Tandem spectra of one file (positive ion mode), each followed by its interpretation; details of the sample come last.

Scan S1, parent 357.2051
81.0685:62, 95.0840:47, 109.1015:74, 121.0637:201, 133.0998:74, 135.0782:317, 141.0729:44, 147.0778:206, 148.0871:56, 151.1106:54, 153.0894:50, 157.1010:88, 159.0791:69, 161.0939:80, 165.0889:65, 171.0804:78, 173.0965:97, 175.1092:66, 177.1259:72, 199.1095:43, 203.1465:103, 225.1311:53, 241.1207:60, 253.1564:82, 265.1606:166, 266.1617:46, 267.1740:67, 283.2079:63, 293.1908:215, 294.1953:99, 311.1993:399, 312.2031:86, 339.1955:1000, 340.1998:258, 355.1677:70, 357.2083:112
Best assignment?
Assigned ions: 339.1955 C22H27O3+, 311.1993 C21H27O2+, 293.1908 C21H25O+, 173.0965 C12H13O+, 157.1010 C12H13+, 121.0637 C8H9O+. Likely formula C22H28O4 ([M+H]+, ion C22H29O4+). Class: Steroids and steroid derivatives. It comes off at 4.2 min.
Possible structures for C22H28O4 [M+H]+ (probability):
- CC(C(=O)O)C1CCC2C3CCC4=CC(=O)C=CC4(C)C3C(=O)CC12C 0.08
- CC1CC2C3CCC4=CC(=O)C=CC4(C)C3CCC2(C)C1C(=O)C(=O)O 0.05
- CC(C(=O)O)C1CCC2C3CCC4=CC(=O)C=CC4(C)C3CC(=O)C12C (in silico) 0.05
- CC1CC2C3CCC4=CC(=O)C=CC4(C)C34OC4CC2(C)C1C(=O)CO 0.04
- something else 0.78

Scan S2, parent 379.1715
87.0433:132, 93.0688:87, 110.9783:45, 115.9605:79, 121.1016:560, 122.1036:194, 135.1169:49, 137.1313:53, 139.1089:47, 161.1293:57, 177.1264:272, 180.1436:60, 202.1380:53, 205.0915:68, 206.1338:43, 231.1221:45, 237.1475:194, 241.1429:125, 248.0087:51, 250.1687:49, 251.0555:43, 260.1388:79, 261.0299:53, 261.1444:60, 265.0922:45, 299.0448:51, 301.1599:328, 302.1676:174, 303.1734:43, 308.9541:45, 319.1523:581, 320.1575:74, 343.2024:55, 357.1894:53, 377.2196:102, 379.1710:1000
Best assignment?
Assigned ions: 177.1264 C12H17O+, 121.1016 C9H13+. Likely formula C18H28O7 ([M+Na]+, ion C18H28NaO7+). Class: Carboxylic acids and derivatives. It comes off at 4.7 min.

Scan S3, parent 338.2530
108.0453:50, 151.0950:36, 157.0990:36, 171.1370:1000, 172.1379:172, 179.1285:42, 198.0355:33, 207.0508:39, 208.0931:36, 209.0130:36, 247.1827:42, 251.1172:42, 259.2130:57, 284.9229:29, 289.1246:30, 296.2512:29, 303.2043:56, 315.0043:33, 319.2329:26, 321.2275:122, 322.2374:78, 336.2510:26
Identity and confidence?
Composition C16H36NO6+; not identified further. Another ion of the same compound would help confirm this. It comes off at 4.9 min.

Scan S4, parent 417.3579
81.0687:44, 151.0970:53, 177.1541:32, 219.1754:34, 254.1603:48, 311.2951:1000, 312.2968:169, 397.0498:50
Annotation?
Main product ions: 311.2951 C20H39O2+, 151.0970 C6H15O4+, 81.0687 C6H9+. Likely formula C24H48O5 ([M+H]+, ion C24H49O5+). Class: Fatty Acyls. It comes off at 8.2 min.
Possible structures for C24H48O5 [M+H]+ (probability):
- 2-[2-(2-hydroxyethoxy)ethoxy]ethyl octadecanoate, CCCCCCCCCCCCCCCCCC(=O)OCCOCCOCCO 0.43
- 2-[2-(2-hydroxyethoxy)ethoxy]ethyl 16-methylheptadecanoate, CC(C)CCCCCCCCCCCCCCC(=O)OCCOCCOCCO 0.23
- something else 0.34

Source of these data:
Organism: Homo sapiens
MS platform: maXis
Study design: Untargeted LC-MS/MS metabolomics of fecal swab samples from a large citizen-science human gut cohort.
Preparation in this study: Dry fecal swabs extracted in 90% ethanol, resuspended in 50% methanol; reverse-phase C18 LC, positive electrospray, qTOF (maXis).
Clinical group: unhealthy (not otherwise specified)
Material: feces
Extract: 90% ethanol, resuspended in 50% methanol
Title: AmericanGut3K dataset
Accession: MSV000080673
